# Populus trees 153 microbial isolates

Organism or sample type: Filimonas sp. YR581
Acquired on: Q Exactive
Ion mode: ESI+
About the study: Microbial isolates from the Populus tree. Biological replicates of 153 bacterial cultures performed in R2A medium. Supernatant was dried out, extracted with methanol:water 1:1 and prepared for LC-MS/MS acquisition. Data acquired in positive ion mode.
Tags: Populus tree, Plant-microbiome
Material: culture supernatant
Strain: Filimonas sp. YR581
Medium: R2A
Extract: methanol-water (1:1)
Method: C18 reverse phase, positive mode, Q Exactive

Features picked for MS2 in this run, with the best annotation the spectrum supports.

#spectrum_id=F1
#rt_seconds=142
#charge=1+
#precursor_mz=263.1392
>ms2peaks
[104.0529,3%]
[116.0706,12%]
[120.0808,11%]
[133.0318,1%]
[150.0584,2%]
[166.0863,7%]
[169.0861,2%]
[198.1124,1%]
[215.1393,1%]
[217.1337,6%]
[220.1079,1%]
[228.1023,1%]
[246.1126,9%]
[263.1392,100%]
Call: The ion is C14H19N2O3+.
Peaks: 263.1392 C14H19N2O3+ (precursor); 246.1126 C14H16NO3+ (NH3 lost); 228.1023 C14H14NO2+ (H2O + NH3 lost); 217.1337 C13H17N2O+ (CH2O2 lost); 198.1124 C10H16NO3+ (C4H3N lost); 169.0861 C9H13O3+ (C5H6N2 lost); 166.0863 C9H12NO2+ (C5H7NO lost); 116.0706 C5H10NO2+

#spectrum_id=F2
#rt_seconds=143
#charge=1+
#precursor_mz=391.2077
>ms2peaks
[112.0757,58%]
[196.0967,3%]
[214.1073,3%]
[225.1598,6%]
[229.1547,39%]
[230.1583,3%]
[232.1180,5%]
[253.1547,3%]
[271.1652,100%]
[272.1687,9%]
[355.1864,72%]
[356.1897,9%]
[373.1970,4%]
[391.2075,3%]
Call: Ion C17H31N2O8+, likely [M+H]+ of C17H30N2O8; structure open. Class: Carboxylic acids and derivatives.
Peaks: 391.2075 C17H31N2O8+ (precursor); 355.1864 C17H27N2O6+ (2 H2O lost); 271.1652 C13H23N2O4+; 232.1180 C10H18NO5+; 229.1547 C11H21N2O3+; 225.1598 C12H21N2O2+; 112.0757 C6H10NO+

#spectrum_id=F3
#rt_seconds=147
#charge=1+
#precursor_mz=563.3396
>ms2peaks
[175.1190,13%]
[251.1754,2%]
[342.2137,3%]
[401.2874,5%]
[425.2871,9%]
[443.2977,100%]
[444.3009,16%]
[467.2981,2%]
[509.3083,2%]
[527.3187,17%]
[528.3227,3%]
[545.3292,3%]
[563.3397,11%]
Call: No annotation.

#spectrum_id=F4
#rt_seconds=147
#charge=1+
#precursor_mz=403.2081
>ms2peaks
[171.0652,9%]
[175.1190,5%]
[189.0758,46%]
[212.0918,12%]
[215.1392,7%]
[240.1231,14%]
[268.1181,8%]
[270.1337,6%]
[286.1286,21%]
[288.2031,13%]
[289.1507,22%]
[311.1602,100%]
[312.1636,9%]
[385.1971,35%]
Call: Ion C18H31N2O8+, likely [M+H]+ of C18H30N2O8; structure open.
Peaks: 385.1971 C18H29N2O7+ (H2O lost); 311.1602 C15H23N2O5+ (C3H8O3 lost); 286.1286 C13H20NO6+; 270.1337 C13H20NO5+; 268.1181 C13H18NO5+; 240.1231 C12H18NO4+; 215.1392 C10H19N2O3+; 212.0918 C10H14NO4+; 189.0758 C8H13O5+; 171.0652 C8H11O4+

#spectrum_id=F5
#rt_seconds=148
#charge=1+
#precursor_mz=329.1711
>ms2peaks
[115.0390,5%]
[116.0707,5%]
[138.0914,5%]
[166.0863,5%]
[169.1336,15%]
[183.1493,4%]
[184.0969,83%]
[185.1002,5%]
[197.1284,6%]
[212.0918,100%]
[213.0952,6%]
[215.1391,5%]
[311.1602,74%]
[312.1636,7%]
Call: Ion C15H25N2O6+, likely [M+H]+ of C15H24N2O6; structure open. Class: Carboxylic acids and derivatives.
Peaks: 311.1602 C15H23N2O5+ (H2O lost); 215.1391 C10H19N2O3+; 212.0918 C10H14NO4+; 197.1284 C10H17N2O2+; 184.0969 C9H14NO3+; 183.1493 C10H19N2O+; 169.1336 C9H17N2O+; 166.0863 C9H12NO2+; 138.0914 C8H12NO+; 116.0707 C5H10NO2+; 115.0390 C5H7O3+
Structure candidates for C15H24N2O6 [M+H]+, most likely first: CC(C)C(NC(=O)C1CCCN1C(=O)CCCC(=O)O)C(=O)O (in silico) (21%); something else (79%)
